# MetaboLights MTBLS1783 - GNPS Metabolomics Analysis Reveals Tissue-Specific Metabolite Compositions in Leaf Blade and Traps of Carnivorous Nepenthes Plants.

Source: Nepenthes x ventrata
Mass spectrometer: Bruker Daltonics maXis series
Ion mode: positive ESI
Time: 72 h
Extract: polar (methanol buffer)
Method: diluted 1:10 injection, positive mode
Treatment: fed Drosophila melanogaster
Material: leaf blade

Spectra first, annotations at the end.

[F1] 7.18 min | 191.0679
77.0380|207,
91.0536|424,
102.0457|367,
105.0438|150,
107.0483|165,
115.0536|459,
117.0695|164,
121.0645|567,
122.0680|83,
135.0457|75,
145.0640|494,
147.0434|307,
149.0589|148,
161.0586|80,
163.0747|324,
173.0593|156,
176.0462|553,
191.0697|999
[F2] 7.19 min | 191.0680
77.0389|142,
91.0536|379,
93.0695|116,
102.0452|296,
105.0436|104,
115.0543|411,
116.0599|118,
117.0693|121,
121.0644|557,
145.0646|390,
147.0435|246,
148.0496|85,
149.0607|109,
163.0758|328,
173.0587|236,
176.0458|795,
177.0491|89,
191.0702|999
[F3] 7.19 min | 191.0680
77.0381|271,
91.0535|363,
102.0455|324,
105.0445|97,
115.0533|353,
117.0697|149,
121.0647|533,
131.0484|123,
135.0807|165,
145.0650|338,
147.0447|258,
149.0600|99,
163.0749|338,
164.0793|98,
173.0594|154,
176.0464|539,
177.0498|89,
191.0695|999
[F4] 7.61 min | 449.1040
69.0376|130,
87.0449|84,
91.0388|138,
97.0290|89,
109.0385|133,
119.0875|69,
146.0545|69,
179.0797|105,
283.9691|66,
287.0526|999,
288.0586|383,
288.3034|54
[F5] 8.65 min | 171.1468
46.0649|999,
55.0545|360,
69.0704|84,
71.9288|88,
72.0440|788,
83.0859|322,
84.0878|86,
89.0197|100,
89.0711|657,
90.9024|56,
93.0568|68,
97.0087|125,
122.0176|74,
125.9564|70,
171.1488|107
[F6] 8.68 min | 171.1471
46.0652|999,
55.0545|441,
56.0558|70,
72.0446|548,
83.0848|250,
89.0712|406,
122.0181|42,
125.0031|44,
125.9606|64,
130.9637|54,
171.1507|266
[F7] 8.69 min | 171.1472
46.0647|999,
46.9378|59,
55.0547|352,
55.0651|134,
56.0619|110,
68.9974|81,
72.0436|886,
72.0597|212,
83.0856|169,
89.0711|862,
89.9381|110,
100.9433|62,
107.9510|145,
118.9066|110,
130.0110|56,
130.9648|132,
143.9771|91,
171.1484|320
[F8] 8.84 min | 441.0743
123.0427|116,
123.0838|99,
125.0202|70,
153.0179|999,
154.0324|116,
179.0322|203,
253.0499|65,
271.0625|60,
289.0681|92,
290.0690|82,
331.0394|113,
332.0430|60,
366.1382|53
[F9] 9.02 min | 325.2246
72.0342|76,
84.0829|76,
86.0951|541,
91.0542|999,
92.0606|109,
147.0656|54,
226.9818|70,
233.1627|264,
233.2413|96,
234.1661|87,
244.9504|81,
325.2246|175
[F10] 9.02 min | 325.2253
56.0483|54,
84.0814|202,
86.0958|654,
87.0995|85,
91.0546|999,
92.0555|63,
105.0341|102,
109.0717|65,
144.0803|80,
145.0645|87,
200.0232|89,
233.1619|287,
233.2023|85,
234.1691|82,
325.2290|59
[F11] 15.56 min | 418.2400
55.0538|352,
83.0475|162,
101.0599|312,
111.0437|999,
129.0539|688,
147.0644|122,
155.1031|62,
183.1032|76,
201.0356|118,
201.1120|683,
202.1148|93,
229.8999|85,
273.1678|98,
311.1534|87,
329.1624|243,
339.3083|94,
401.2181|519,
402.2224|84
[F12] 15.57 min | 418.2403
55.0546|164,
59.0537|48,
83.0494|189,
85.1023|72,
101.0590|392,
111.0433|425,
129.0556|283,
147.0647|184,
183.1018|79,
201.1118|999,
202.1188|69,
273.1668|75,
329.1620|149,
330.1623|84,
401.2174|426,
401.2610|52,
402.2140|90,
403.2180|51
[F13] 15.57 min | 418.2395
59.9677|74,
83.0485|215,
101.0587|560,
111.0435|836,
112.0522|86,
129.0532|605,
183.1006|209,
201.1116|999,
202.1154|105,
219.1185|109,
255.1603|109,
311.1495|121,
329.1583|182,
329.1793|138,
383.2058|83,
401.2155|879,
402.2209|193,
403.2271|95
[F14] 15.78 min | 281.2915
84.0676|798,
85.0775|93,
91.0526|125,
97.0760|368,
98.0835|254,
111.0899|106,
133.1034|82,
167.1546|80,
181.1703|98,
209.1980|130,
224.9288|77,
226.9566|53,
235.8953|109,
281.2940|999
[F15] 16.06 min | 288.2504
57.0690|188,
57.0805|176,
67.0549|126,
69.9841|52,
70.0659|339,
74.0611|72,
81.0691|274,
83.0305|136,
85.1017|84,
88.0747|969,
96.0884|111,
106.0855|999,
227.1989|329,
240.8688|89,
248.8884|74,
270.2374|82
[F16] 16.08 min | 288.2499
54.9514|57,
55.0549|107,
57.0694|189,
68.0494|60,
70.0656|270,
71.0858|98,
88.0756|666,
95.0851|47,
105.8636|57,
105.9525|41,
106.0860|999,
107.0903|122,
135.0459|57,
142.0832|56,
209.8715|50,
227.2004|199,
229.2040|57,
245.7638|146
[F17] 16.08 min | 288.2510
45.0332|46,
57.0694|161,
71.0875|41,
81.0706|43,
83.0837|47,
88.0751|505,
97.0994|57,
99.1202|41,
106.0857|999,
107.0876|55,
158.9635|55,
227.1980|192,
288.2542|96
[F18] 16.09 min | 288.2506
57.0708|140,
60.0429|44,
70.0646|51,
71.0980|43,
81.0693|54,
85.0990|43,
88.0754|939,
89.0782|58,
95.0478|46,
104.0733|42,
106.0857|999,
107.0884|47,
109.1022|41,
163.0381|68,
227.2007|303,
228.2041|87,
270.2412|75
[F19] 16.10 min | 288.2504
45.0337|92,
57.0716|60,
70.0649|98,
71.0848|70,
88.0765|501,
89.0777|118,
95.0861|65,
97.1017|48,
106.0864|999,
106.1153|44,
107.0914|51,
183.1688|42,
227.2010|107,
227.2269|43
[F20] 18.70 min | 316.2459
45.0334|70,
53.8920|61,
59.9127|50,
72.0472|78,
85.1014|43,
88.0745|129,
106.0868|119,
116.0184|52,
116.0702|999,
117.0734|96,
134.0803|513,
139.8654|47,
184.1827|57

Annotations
F1 (191.0679): The ion is C11H11O3+.
Peak assignments: 191.0697: C11H11O3+ precursor; 176.0462: C10H8O3+•; 173.0593: C11H9O2+ (loss of H2O); 163.0747: C10H11O2+ (loss of CO); 161.0586: C10H9O2+ (loss of CH2O); 149.0589: C9H9O2+ (loss of C2H2O); 147.0434: C9H7O2+ (loss of C2H4O); 145.0640: C10H9O+ (loss of CH2O2); 121.0645: C8H9O+ (loss of C3H2O2); 117.0695: C9H9+ (loss of C2H2O3); 115.0536: C9H7+ (loss of C2H4O3); 107.0483: C7H7O+ (loss of C4H4O2); 102.0457: C8H6+•; 91.0536: C7H7+; 77.0380: C6H5+
F2 (191.0680): C11H11O3+; most likely C11H10O3 as [M+H]+. No structure assigned.
Peak assignments: 191.0702: C11H11O3+ precursor; 176.0458: C10H8O3+•; 173.0587: C11H9O2+ (loss of H2O); 163.0758: C10H11O2+ (loss of CO); 147.0435: C9H7O2+ (loss of C2H4O); 145.0646: C10H9O+ (loss of CH2O2); 121.0644: C8H9O+ (loss of C3H2O2); 117.0693: C9H9+ (loss of C2H2O3); 115.0543: C9H7+ (loss of C2H4O3); 102.0452: C8H6+•; 93.0695: C7H9+ (loss of C4H2O3); 91.0536: C7H7+; 77.0389: C6H5+
F3 (191.0680): The ion is C11H11O3+.
Peak assignments: 191.0695: C11H11O3+ precursor; 176.0464: C10H8O3+•; 173.0594: C11H9O2+ (loss of H2O); 163.0749: C10H11O2+ (loss of CO); 149.0600: C9H9O2+ (loss of C2H2O); 147.0447: C9H7O2+ (loss of C2H4O); 145.0650: C10H9O+ (loss of CH2O2); 135.0807: C9H11O+ (loss of C2O2); 131.0484: C9H7O+ (loss of C2H4O2); 121.0647: C8H9O+ (loss of C3H2O2); 117.0697: C9H9+ (loss of C2H2O3); 115.0533: C9H7+ (loss of C2H4O3); 102.0455: C8H6+•; 91.0535: C7H7+; 77.0381: C6H5+
F4 (449.1040): The ion is C21H21O11+. Class: Flavonoids.
Peak assignments: 287.0526: C15H11O6+; 97.0290: C5H5O2+; 91.0388: C3H7O3+; 87.0449: C4H7O2+
F5 (171.1468): C9H19N2O+; most likely C9H18N2O as [M+H]+. No structure assigned. Class: Organic carbonic acids and derivatives.
Peak assignments: 171.1488: C9H19N2O+ precursor; 89.0711: C3H9N2O+ (loss of C6H10); 83.0859: C6H11+ (loss of C3H8N2O); 72.0440: C3H6NO+ (loss of C6H13N); 69.0704: C5H9+; 55.0545: C4H7+; 46.0649: C2H8N+
Candidates for C9H18N2O [M+H]+, with the chance of each: 3-Cyclohexyl-1,1-dimethylurea, CN(C)C(=O)NC1CCCCC1 (0.38); not listed (0.62)
F6 (171.1471): C9H19N2O+; most likely C9H18N2O as [M+H]+. No structure assigned.
Peak assignments: 171.1507: C9H19N2O+ precursor; 89.0712: C3H9N2O+ (loss of C6H10); 83.0848: C6H11+ (loss of C3H8N2O); 72.0446: C3H6NO+ (loss of C6H13N); 55.0545: C4H7+; 46.0652: C2H8N+
Candidates for C9H18N2O [M+H]+, with the chance of each: 3-Cyclohexyl-1,1-dimethylurea, CN(C)C(=O)NC1CCCCC1 (0.38); not listed (0.62)
F7 (171.1472): C9H19N2O+; most likely C9H18N2O as [M+H]+. No structure assigned. Class: Organic carbonic acids and derivatives.
Peak assignments: 171.1484: C9H19N2O+ precursor; 89.0711: C3H9N2O+ (loss of C6H10); 83.0856: C6H11+ (loss of C3H8N2O); 72.0436: C3H6NO+ (loss of C6H13N); 55.0547: C4H7+; 46.0647: C2H8N+
Candidates for C9H18N2O [M+H]+, with the chance of each: 3-Cyclohexyl-1,1-dimethylurea, CN(C)C(=O)NC1CCCCC1 (0.37); not listed (0.63)
F8 (441.0743): Not annotated.
F9 (325.2246): Denatonium, CC[N+](CC)(CC(=O)Nc1c(C)cccc1C)Cc1ccccc1 or a close isomer (C21H29N2O, [M]+).
Peak assignments: 325.2246: C21H29N2O+ precursor; 233.1627: C14H21N2O+ (loss of C7H8); 92.0606: C7H8+•; 91.0542: C7H7+; 86.0951: C5H12N+
Candidates for C21H29N2O [M]+, with the chance of each: Denatonium, CC[N+](CC)(CC(=O)Nc1c(C)cccc1C)Cc1ccccc1 (0.44); not listed (0.56)
F10 (325.2253): C21H29N2O, seen as [M]+. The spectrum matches Denatonium, CC[N+](CC)(CC(=O)Nc1c(C)cccc1C)Cc1ccccc1 (MSI level 2). No standard was run, so an isomer is possible.
Peak assignments: 325.2290: C21H29N2O+ precursor; 91.0546: C7H7+ benzyl/tropylium; 86.0958: C5H12N+; 84.0814: C5H10N+; 56.0483: C3H6N+
F11 (418.2400): The ion is C20H36NO8+.
Peak assignments: 401.2181: C20H33O8+ (loss of NH3); 273.1678: C14H25O5+; 201.1120: C10H17O4+; 147.0644: C6H11O4+; 129.0539: C6H9O3+; 111.0437: C6H7O2+; 101.0599: C5H9O2+; 55.0538: C4H7+
F12 (418.2403): The ion is C20H36NO8+.
Peak assignments: 402.2140: C19H32NO8+ (loss of CH4); 401.2174: C20H33O8+ (loss of NH3); 201.1118: C10H17O4+; 183.1018: C10H15O3+; 147.0647: C6H11O4+; 111.0433: C6H7O2+; 101.0590: C5H9O2+; 83.0494: C5H7O+; 55.0546: C4H7+
F13 (418.2395): The ion is C20H36NO8+.
Peak assignments: 401.2155: C20H33O8+ (loss of NH3); 383.2058: C20H31O7+ (loss of H2O + NH3); 329.1583: C16H25O7+ (loss of C4H11NO); 255.1603: C14H23O4+; 201.1116: C10H17O4+; 183.1006: C10H15O3+; 129.0532: C6H9O3+; 111.0435: C6H7O2+; 101.0587: C5H9O2+; 83.0485: C5H7O+
F14 (281.2915): C18H37N2+; most likely C18H36N2 as [M+H]+. No structure assigned.
Peak assignments: 281.2940: C18H37N2+ precursor; 181.1703: C11H21N2+; 167.1546: C10H19N2+; 97.0760: C5H9N2+
Candidates for C18H36N2 [M+H]+, with the chance of each: 2-pentadecyl-4,5-dihydro-1H-imidazole, CCCCCCCCCCCCCCCC1=NCCN1 (0.48); not listed (0.52)
F15 (288.2504): Lauryl diethanolamide, CCCCCCCCCCCC(=O)N(CCO)CCO or a close isomer (C16H33NO3, [M+H]+).
Peak assignments: 227.1989: C14H27O2+ (loss of C2H7NO); 106.0855: C4H12NO2+; 88.0747: C4H10NO+; 85.1017: C6H13+; 81.0691: C6H9+; 74.0611: C3H8NO+; 70.0659: C4H8N+; 67.0549: C5H7+; 57.0690: C4H9+
Candidates for C16H33NO3 [M+H]+, with the chance of each: Lauryl diethanolamide, CCCCCCCCCCCC(=O)N(CCO)CCO (0.15); not listed (0.85)
F16 (288.2499): Lauryl diethanolamide, CCCCCCCCCCCC(=O)N(CCO)CCO or a close isomer (C16H33NO3, [M+H]+).
Peak assignments: 227.2004: C14H27O2+ (loss of C2H7NO); 106.0860: C4H12NO2+; 95.0851: C7H11+; 88.0756: C4H10NO+; 71.0858: C5H11+; 70.0656: C4H8N+; 68.0494: C4H6N+; 57.0694: C4H9+; 55.0549: C4H7+
Candidates for C16H33NO3 [M+H]+, with the chance of each: Lauryl diethanolamide, CCCCCCCCCCCC(=O)N(CCO)CCO (0.15); not listed (0.85)
F17 (288.2510): Putatively Lauryl diethanolamide (C16H33NO3, [M+H]+): CCCCCCCCCCCC(=O)N(CCO)CCO Chain isomers are possible.
Peak assignments: 288.2542: C16H34NO3+ precursor; 106.0857: C4H12NO2+; 88.0751: C4H10NO+; 81.0706: C6H9+; 57.0694: C4H9+
F18 (288.2506): Putatively Lauryl diethanolamide (C16H33NO3, [M+H]+): CCCCCCCCCCCC(=O)N(CCO)CCO Chain isomers are possible.
Peak assignments: 270.2412: C16H32NO2+ (loss of H2O); 227.2007: C14H27O2+ (loss of C2H7NO); 109.1022: C8H13+; 106.0857: C4H12NO2+; 88.0754: C4H10NO+; 81.0693: C6H9+; 70.0646: C4H8N+; 57.0708: C4H9+
F19 (288.2504): Lauryl diethanolamide, CCCCCCCCCCCC(=O)N(CCO)CCO or a close isomer (C16H33NO3, [M+H]+).
Peak assignments: 227.2010: C14H27O2+ (loss of C2H7NO); 106.0864: C4H12NO2+; 97.1017: C7H13+; 95.0861: C7H11+; 88.0765: C4H10NO+; 71.0848: C5H11+; 70.0649: C4H8N+; 45.0337: C2H5O+
Candidates for C16H33NO3 [M+H]+, with the chance of each: Lauryl diethanolamide, CCCCCCCCCCCC(=O)N(CCO)CCO (0.15); not listed (0.85)
F20 (316.2459): The ion is C17H34NO4+.
Peak assignments: 134.0803: C5H12NO3+; 116.0702: C5H10NO2+; 106.0868: C4H12NO2+; 88.0745: C4H10NO+; 85.1014: C6H13+; 45.0334: C2H5O+
